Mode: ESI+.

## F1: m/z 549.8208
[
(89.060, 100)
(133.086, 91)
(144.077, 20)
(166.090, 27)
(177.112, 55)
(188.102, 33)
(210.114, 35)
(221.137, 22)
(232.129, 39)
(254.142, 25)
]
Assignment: Unassigned. Retention time: 218 s.

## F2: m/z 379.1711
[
(121.101, 52) "C9H13+"
(122.105, 12)
(135.116, 14) "C10H15+"
(177.126, 12) "C12H17O+"
(237.149, 38) "C14H21O3+"
(301.164, 40) "C15H25O6+ (C3H3NaO lost)"
(319.151, 27) "C16H24NaO5+ (C2H4O2 lost)"
(320.154, 11)
(361.279, 9)
(379.173, 100) "C18H28NaO7+ (precursor)"
]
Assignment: Likely formula C18H28O7 ([M+Na]+, ion C18H28NaO7+). Class: Carboxylic acids and derivatives. (p = 0.93). Retention time: 282 s.

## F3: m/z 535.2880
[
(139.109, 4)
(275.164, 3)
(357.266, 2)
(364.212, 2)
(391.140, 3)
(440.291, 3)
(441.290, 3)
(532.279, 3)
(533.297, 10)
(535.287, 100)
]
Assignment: Unassigned. Retention time: 302 s.

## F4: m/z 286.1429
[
(112.077, 3)
(115.054, 10) "C9H7+"
(135.043, 18) "C8H7O2+"
(143.049, 7) "C10H7O+"
(159.044, 3) "C10H7O2+"
(171.043, 10) "C11H7O2+"
(173.059, 4) "C11H9O2+"
(201.054, 80) "C12H9O3+ (C5H11N lost)"
(202.057, 6)
(286.142, 100) "C17H20NO3+ (precursor)"
]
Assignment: Piperine, C17H19NO3, [M+H]+, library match (level 2). SMILES O=C(C=CC=Cc1ccc2c(c1)OCO2)N1CCCCC1. (Alkaloids and derivatives). Retention time: 303 s.

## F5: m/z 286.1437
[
(112.082, 4)
(115.053, 6) "C9H7+"
(135.043, 15) "C8H7O2+"
(143.047, 9)
(151.099, 4)
(171.043, 11) "C11H7O2+"
(173.056, 7)
(201.054, 68) "C12H9O3+ (C5H11N lost)"
(202.059, 8)
(286.142, 100) "C17H20NO3+ (precursor)"
]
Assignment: The ion is C17H20NO3+. Class: Benzodioxoles. (p = 1.00). Retention time: 305 s.

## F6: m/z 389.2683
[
(145.100, 6) "C11H13+"
(147.116, 14) "C11H15+"
(199.148, 7) "C15H19+"
(325.252, 40) "C23H33O+ (CH2O2 + H2O lost)"
(326.252, 9)
(335.238, 6) "C24H31O+ (3 H2O lost)"
(353.248, 21) "C24H33O2+ (2 H2O lost)"
(371.258, 100) "C24H35O3+ (H2O lost)"
(372.260, 25)
(389.268, 13) "C24H37O4+ (precursor)"
]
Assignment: The ion is C24H37O4+. Class: Steroids and steroid derivatives. (p = 1.00). Retention time: 312 s.

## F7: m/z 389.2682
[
(145.100, 6) "C11H13+"
(147.117, 10) "C11H15+"
(325.253, 38) "C23H33O+ (CH2O2 + H2O lost)"
(326.257, 10)
(335.236, 6) "C24H31O+ (3 H2O lost)"
(353.249, 15) "C24H33O2+ (2 H2O lost)"
(354.248, 5)
(371.258, 100) "C24H35O3+ (H2O lost)"
(372.261, 29)
(389.266, 9) "C24H37O4+ (precursor)"
]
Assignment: The ion is C24H37O4+. Class: Steroids and steroid derivatives. (p = 1.00). Retention time: 314 s.

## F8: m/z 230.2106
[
(109.102, 5) "C8H13+"
(149.089, 5)
(175.150, 5)
(184.205, 10) "C12H26N+ (CH2O2 lost)"
(184.229, 5)
(202.216, 46) "C12H28NO+ (CO lost)"
(203.226, 8)
(210.952, 8)
(212.200, 22) "C13H26NO+ (H2O lost)"
(230.210, 100) "C13H28NO2+ (precursor)"
]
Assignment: Likely formula C13H27NO2 ([M+H]+, ion C13H28NO2+). (p = 0.94). Retention time: 318 s.

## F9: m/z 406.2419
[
(107.084, 9) "C8H11+"
(149.132, 100) "C11H17+"
(150.135, 12)
(167.144, 5) "C11H19O+"
(209.154, 9) "C13H21O2+"
(269.175, 11) "C15H25O4+"
(277.134, 5)
(329.194, 45) "C17H29O6+ (C2H7NO2 lost)"
(330.198, 6)
(349.197, 5)
]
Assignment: Likely formula C19H32O8 ([M+NH4]+, ion C19H36NO8+). Class: Carboxylic acids and derivatives. (p = 0.95). Retention time: 320 s.

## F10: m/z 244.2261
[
(124.087, 6)
(160.091, 6)
(181.039, 5)
(184.206, 24) "C12H26N+ (C2H4O2 lost)"
(185.214, 9)
(202.217, 100) "C12H28NO+ (C2H2O lost)"
(203.215, 6)
(226.210, 6)
(242.278, 6)
(244.227, 81) "C14H30NO2+ (precursor)"
]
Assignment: Likely formula C14H29NO2 ([M+H]+, ion C14H30NO2+). (p = 0.91). Retention time: 321 s.
Chance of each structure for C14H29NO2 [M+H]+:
- N-(12-hydroxydodecyl)acetamide, CC(=O)NCCCCCCCCCCCCO, p=0.07
- N-dodecyl-N-hydroxyacetamide, CCCCCCCCCCCCN(O)C(C)=O, p=0.04
- not listed, p=0.89

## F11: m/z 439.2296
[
(81.071, 3) "C6H9+"
(121.101, 3) "C9H13+"
(135.117, 5) "C10H15+"
(177.164, 8) "C13H21+"
(259.165, 4) "C15H24NaO2+"
(319.189, 12)
(379.209, 18) "C19H32NaO6+ (C2H4O2 lost)"
(380.215, 3)
(437.249, 10)
(439.230, 100) "C21H36NaO8+ (precursor)"
]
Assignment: Likely formula C21H36O8 ([M+Na]+, ion C21H36NaO8+). Class: Carboxylic acids and derivatives. (p = 0.96). Retention time: 346 s.

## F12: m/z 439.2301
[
(95.087, 3)
(121.098, 5)
(135.117, 4) "C10H15+"
(259.167, 2) "C15H24NaO2+"
(319.185, 6)
(320.190, 3)
(379.208, 19) "C19H32NaO6+ (C2H4O2 lost)"
(380.215, 7)
(437.252, 4)
(439.230, 100) "C21H36NaO8+ (precursor)"
]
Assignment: Likely formula C21H36O8 ([M+Na]+, ion C21H36NaO8+). Class: Carboxylic acids and derivatives. (p = 0.94). Retention time: 347 s.

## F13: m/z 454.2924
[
(137.045, 11)
(163.149, 12)
(313.272, 100) "C19H37O3+"
(333.195, 9)
(339.135, 10)
(393.220, 9)
(419.181, 8)
(436.292, 11)
(452.240, 15)
(454.295, 35) "C21H45NO7P+ (precursor)"
]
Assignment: Lipid: LPE 16:0 (C21H44NO7P, [M+H]+). Retention time: 349 s.

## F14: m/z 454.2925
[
(216.063, 6) "C5H15NO6P+"
(282.279, 10) "C18H36NO+"
(313.273, 100) "C19H37O3+"
(314.275, 17)
(393.237, 7) "C19H38O6P+ (C2H7NO lost)"
(436.282, 22) "C21H43NO6P+ (H2O lost)"
(437.289, 7)
(454.293, 50) "C21H45NO7P+ (precursor)"
]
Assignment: Fragments are those of a lysophosphatidylethanolamine. Mass fits LPE 16:0, C21H44NO7P, as [M+H]+. Retention time: 352 s.

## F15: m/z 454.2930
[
(216.062, 5) "C5H15NO6P+"
(282.277, 11) "C18H36NO+"
(313.273, 100) "C19H37O3+"
(314.277, 22)
(393.239, 10) "C19H38O6P+ (C2H7NO lost)"
(436.283, 21) "C21H43NO6P+ (H2O lost)"
(454.292, 60) "C21H45NO7P+ (precursor)"
]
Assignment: [M+H]+ of LPE 16:0, C21H44NO7P (rule-based lipid annotation). Retention time: 352 s.

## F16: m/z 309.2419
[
(79.054, 21) "C6H7+"
(81.071, 44)
(93.070, 54) "C7H9+"
(95.085, 100) "C7H11+"
(109.102, 49) "C8H13+"
(121.100, 34) "C9H13+"
(135.116, 32) "C10H15+"
(149.131, 56) "C11H17+"
(249.222, 37) "C17H29O+ (C2H4O2 lost)"
(309.239, 20) "C19H33O3+ (precursor)"
]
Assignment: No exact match. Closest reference: Avocadene 2-acetate, C=CCCCCCCCCCCCC(O)CC(CO)OC(C)=O ([M+H-H2O]+ 311.2581), shifted by -2.0157 (-H2). That gives C19H33O3+. The link is tentative. Retention time: 353 s.

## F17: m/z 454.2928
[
(216.063, 5) "C5H15NO6P+"
(282.279, 11) "C18H36NO+"
(313.273, 100) "C19H37O3+"
(314.276, 18)
(393.240, 9) "C19H38O6P+ (C2H7NO lost)"
(436.280, 23) "C21H43NO6P+ (H2O lost)"
(437.285, 4)
(454.292, 55) "C21H45NO7P+ (precursor)"
]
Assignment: LPE 16:0, C21H44NO7P, [M+H]+; lysophosphatidylethanolamine by its class-specific fragments. Retention time: 353 s.

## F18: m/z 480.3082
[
(85.099, 5)
(87.047, 4)
(89.059, 13) "C4H9O2+"
(175.107, 5)
(327.195, 9)
(337.270, 4)
(339.288, 100) "C21H39O3+"
(340.250, 4)
(340.290, 31)
(467.356, 5)
]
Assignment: Lipid: LPE 18:1 (C23H46NO7P, [M+H]+). Retention time: 356 s.

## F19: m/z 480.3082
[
(165.088, 5)
(173.153, 5) "C10H21O2+"
(198.052, 5) "C5H13NO5P+"
(308.291, 19)
(339.288, 100) "C21H39O3+"
(340.293, 19)
(341.288, 6)
(462.300, 11) "C23H45NO6P+ (H2O lost)"
(463.309, 7)
(480.306, 39) "C23H47NO7P+ (precursor)"
]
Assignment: lysophosphatidylethanolamine; LPE 18:1; C23H46NO7P; [M+H]+. Retention time: 360 s.

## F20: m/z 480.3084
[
(216.061, 6)
(339.288, 100) "C21H39O3+"
(340.291, 26)
(419.260, 8)
(462.299, 26) "C23H45NO6P+ (H2O lost)"
(480.309, 61) "C23H47NO7P+ (precursor)"
]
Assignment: [M+H]+ of LPE 18:1, C23H46NO7P (rule-based lipid annotation). Retention time: 360 s.

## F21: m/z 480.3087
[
(308.296, 11) "C20H38NO+"
(339.288, 100) "C21H39O3+"
(340.292, 18)
(419.255, 13) "C21H40O6P+ (C2H7NO lost)"
(462.294, 18) "C23H45NO6P+ (H2O lost)"
(463.300, 11)
(480.308, 73) "C23H47NO7P+ (precursor)"
]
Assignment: Fragments are those of a lysophosphatidylethanolamine. Mass fits LPE 18:1, C23H46NO7P, as [M+H]+. Retention time: 361 s.

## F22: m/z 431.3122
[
(106.051, 38) "C3H8NO3+"
(145.060, 50) "C5H9N2O3+"
(177.164, 14) "C13H21+"
(251.236, 45) "C17H31O+"
(280.262, 31) "C18H34NO+"
(326.270, 90) "C19H36NO3+"
(357.225, 17) "C19H33O6+ (C3H10N2 lost)"
(413.301, 100) "C22H41N2O5+ (H2O lost)"
(414.292, 17)
(429.286, 45)
]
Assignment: Likely formula C22H42N2O6 ([M+H]+, ion C22H43N2O6+). Class: Carboxylic acids and derivatives. (p = 0.95). Retention time: 362 s.
Chance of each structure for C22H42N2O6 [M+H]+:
- N-3-hydroxy-13-methyl-hexadecanoyl glycyl-serine, CC(C)CCCCCCCCCCCC(O)CC(=O)NCC(=O)NC(CO)C(=O)O, p=0.30
- CCCC(C)CCCCCCCCCC(O)CC(=O)NCC(=O)NC(CO)C(=O)O, p=0.06
- CCCCCCCCCCCCCCC(O)CC(=O)NCC(=O)NC(CO)C(=O)O (in silico), p=0.05
- not listed, p=0.59

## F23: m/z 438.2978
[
(155.008, 4)
(266.283, 51) "C18H36N+"
(267.288, 8)
(284.293, 13) "C18H38NO+"
(364.262, 3) "C18H39NO4P+ (C3H6O2 lost)"
(379.213, 3)
(395.213, 2)
(395.253, 4)
(420.288, 10) "C21H43NO5P+ (H2O lost)"
(438.296, 100) "C21H45NO6P+ (precursor)"
]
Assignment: Tentative: LPE O-16:1 (C21H44NO6P, [M+H]+). (ether lysophosphatidylethanolamine). Retention time: 362 s.

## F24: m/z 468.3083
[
(95.086, 17)
(327.286, 100)
(345.202, 15) "C14H34O7P+"
(347.221, 32)
(373.195, 17)
(405.261, 20)
(407.242, 56)
(450.304, 22)
(465.302, 31)
(468.309, 65) "C22H47NO7P+ (precursor)"
]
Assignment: Lipid: LPE 17:0 (C22H46NO7P, [M+H]+). Retention time: 370 s.

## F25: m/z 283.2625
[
(83.086, 27) "C6H11+"
(85.102, 34) "C6H13+"
(95.087, 28)
(97.101, 29) "C7H13+"
(135.116, 32) "C10H15+"
(139.112, 29) "C9H15O+"
(149.131, 36) "C11H17+"
(153.127, 27) "C10H17O+"
(247.241, 78) "C18H31+ (2 H2O lost)"
(265.252, 100) "C18H33O+ (H2O lost)"
]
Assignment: The ion is C18H35O2+. (p = 1.00). Retention time: 390 s.

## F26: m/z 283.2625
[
(83.086, 34) "C6H11+"
(85.102, 34)
(97.102, 28) "C7H13+"
(135.117, 29) "C10H15+"
(139.111, 30) "C9H15O+"
(149.132, 28) "C11H17+"
(163.147, 28)
(167.142, 27) "C11H19O+"
(247.241, 94) "C18H31+ (2 H2O lost)"
(265.252, 100) "C18H33O+ (H2O lost)"
]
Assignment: The ion is C18H35O2+. (p = 1.00). Retention time: 391 s.

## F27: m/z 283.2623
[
(83.087, 34)
(85.102, 42) "C6H13+"
(97.101, 33) "C7H13+"
(135.116, 42) "C10H15+"
(139.112, 33) "C9H15O+"
(153.127, 35) "C10H17O+"
(167.142, 33) "C11H19O+"
(247.242, 95) "C18H31+ (2 H2O lost)"
(265.252, 100) "C18H33O+ (H2O lost)"
(266.257, 33)
]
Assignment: The ion is C18H35O2+. (p = 1.00). Retention time: 392 s.

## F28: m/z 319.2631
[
(81.071, 12)
(87.045, 29)
(95.049, 19) "C6H7O+"
(113.060, 100) "C6H9O2+"
(131.086, 10) "C10H11+"
(159.118, 9)
(183.139, 12) "C11H19O2+"
(223.171, 17)
(246.225, 8)
(319.263, 35) "C21H35O2+ (precursor)"
]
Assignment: The ion is C21H35O2+. (p = 1.00). Retention time: 396 s.

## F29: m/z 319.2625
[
(81.070, 12) "C6H9+"
(87.045, 33)
(95.050, 19) "C6H7O+"
(95.086, 18) "C7H11+"
(113.059, 100) "C6H9O2+"
(131.086, 12) "C10H11+"
(139.074, 10) "C8H11O2+"
(223.165, 18)
(245.223, 10)
(319.263, 64) "C21H35O2+ (precursor)"
]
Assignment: The ion is C21H35O2+. (p = 1.00). Retention time: 398 s.

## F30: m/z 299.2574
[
(81.071, 9)
(97.101, 14) "C7H13+"
(111.117, 9) "C8H15+"
(123.117, 8) "C9H15+"
(141.127, 40) "C9H17O+"
(245.224, 12) "C18H29+ (3 H2O lost)"
(253.252, 20) "C17H33O+ (CH2O2 lost)"
(263.237, 15) "C18H31O+ (2 H2O lost)"
(281.246, 18) "C18H33O2+ (H2O lost)"
(299.258, 100) "C18H35O3+ (precursor)"
]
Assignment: The ion is C18H35O3+. Class: Fatty Acyls. (p = 1.00). Retention time: 400 s.

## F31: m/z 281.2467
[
(81.071, 41) "C6H9+"
(83.086, 32) "C6H11+"
(95.085, 25) "C7H11+"
(107.085, 23) "C8H11+"
(109.102, 20) "C8H13+"
(123.117, 36) "C9H15+"
(141.128, 100) "C9H17O+"
(245.226, 26) "C18H29+ (2 H2O lost)"
(253.251, 27) "C17H33O+ (CO lost)"
(263.235, 22) "C18H31O+ (H2O lost)"
]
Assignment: The ion is C18H33O2+. (p = 1.00). Retention time: 400 s.

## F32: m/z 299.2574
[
(81.071, 10)
(83.086, 8) "C6H11+"
(97.101, 9) "C7H13+"
(123.116, 9) "C9H15+"
(141.127, 32) "C9H17O+"
(245.226, 12) "C18H29+ (3 H2O lost)"
(253.251, 20) "C17H33O+ (CH2O2 lost)"
(263.236, 17) "C18H31O+ (2 H2O lost)"
(281.247, 19) "C18H33O2+ (H2O lost)"
(299.257, 100) "C18H35O3+ (precursor)"
]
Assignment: The ion is C18H35O3+. Class: Fatty Acyls. (p = 1.00). Retention time: 401 s.

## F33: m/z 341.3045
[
(81.071, 43)
(83.086, 32) "C6H11+"
(95.086, 63) "C7H11+"
(109.101, 46) "C8H13+"
(121.102, 60) "C9H13+"
(135.116, 47) "C10H15+"
(287.272, 62) "C21H35+ (3 H2O lost)"
(305.284, 40) "C21H37O+ (2 H2O lost)"
(323.293, 100) "C21H39O2+ (H2O lost)"
(324.297, 27)
]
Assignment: Likely formula C21H40O3 ([M+H]+, ion C21H41O3+). (p = 0.98). Retention time: 402 s.
Chance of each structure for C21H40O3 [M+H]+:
- henicosa-12,15-diene-1,2,4-triol, CCCCCC=CCC=CCCCCCCCC(O)CC(O)CO, p=0.27
- henicosa-12,15-diene-1,2,3-triol, CCCCCC=CCC=CCCCCCCCCC(O)C(O)CO, p=0.05
- not listed, p=0.68

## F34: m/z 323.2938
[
(87.044, 14) "C4H7O2+"
(95.086, 17) "C7H11+"
(97.100, 14) "C7H13+"
(109.100, 12) "C8H13+"
(121.101, 15) "C9H13+"
(135.117, 14) "C10H15+"
(287.274, 19) "C21H35+ (2 H2O lost)"
(305.282, 24) "C21H37O+ (H2O lost)"
(321.238, 10)
(323.294, 100) "C21H39O2+ (precursor)"
]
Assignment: The ion is C21H39O2+. (p = 0.99). Retention time: 403 s.

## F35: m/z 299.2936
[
(81.071, 28)
(83.086, 30)
(95.086, 100) "C7H11+"
(97.101, 38) "C7H13+"
(109.101, 44) "C8H13+"
(111.115, 11)
(123.116, 35) "C9H15+"
(137.134, 16)
(263.277, 15)
(281.283, 11) "C19H37O+ (H2O lost)"
]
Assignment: The ion is C19H39O2+. Another ion of the same compound would help confirm this. (p = 0.97). Retention time: 420 s.

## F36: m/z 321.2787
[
(87.049, 8)
(113.060, 100) "C6H9O2+"
(114.080, 8)
(225.184, 13) "C14H25O2+ (C7H12 lost)"
(239.205, 28)
(247.242, 29) "C18H31+ (C3H6O2 lost)"
(259.249, 6)
(273.086, 7)
(285.260, 9)
(321.278, 54) "C21H37O2+ (precursor)"
]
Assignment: The ion is C21H37O2+. (p = 0.90). Retention time: 422 s.
Chance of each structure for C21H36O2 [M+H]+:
- pregnanediol, CC(O)C1CCC2C3CCC4CC(O)CCC4(C)C3CCC12C, p=0.34
- 2-(3,7,11-trimethyldodec-2-enyl)cyclohexane-1,3-dione, CC(=CCC1C(=O)CCCC1=O)CCCC(C)CCCC(C)C, p=0.10
- cyclohexyl 3,7,11-trimethyldodeca-2,4-dienoate, CC(C=CCC(C)CCCC(C)C)=CC(=O)OC1CCCCC1, p=0.08
- not listed, p=0.48

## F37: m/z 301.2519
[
(81.035, 71)
(81.070, 21) "C6H9+"
(95.050, 75) "C6H7O+"
(95.086, 19) "C7H11+"
(107.050, 22) "C7H7O+"
(121.065, 12) "C8H9O+"
(121.100, 17) "C9H13+"
(145.100, 14) "C11H13+"
(205.159, 19) "C14H21O+ (C7H12 lost)"
(301.252, 100) "C21H33O+ (precursor)"
]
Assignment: The ion is C21H33O+. (p = 0.99). Retention time: 427 s.
Chance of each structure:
- 2-[(1E,8Z,11Z)-heptadeca-1,8,11-trienyl]furan, CCCCCC=CCC=CCCCCCC=Cc1ccco1 as [M+H]+, p=0.44
- 1,4-Epoxy-16-hydroxyheneicos-1,3,12,14-tetraene, CCCCCC(O)C=CC=CCCCCCCCc1ccco1 as [M+H-H2O]+, p=0.09
- not listed, p=0.47

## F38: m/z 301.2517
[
(79.056, 16)
(81.034, 62) "C5H5O+"
(95.050, 60) "C6H7O+"
(95.086, 16) "C7H11+"
(107.049, 21) "C7H7O+"
(119.087, 14)
(121.101, 23) "C9H13+"
(149.131, 15) "C11H17+"
(165.128, 17) "C11H17O+"
(301.252, 100) "C21H33O+ (precursor)"
]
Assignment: The ion is C21H33O+. (p = 0.98). Retention time: 428 s.

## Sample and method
Organism or sample type: Homo sapiens
MS platform: maXis
Study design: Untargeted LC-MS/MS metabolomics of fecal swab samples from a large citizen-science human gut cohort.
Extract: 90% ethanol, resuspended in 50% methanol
Material: feces
Clinical group: healthy
Dataset: AmericanGut3K dataset
Accession: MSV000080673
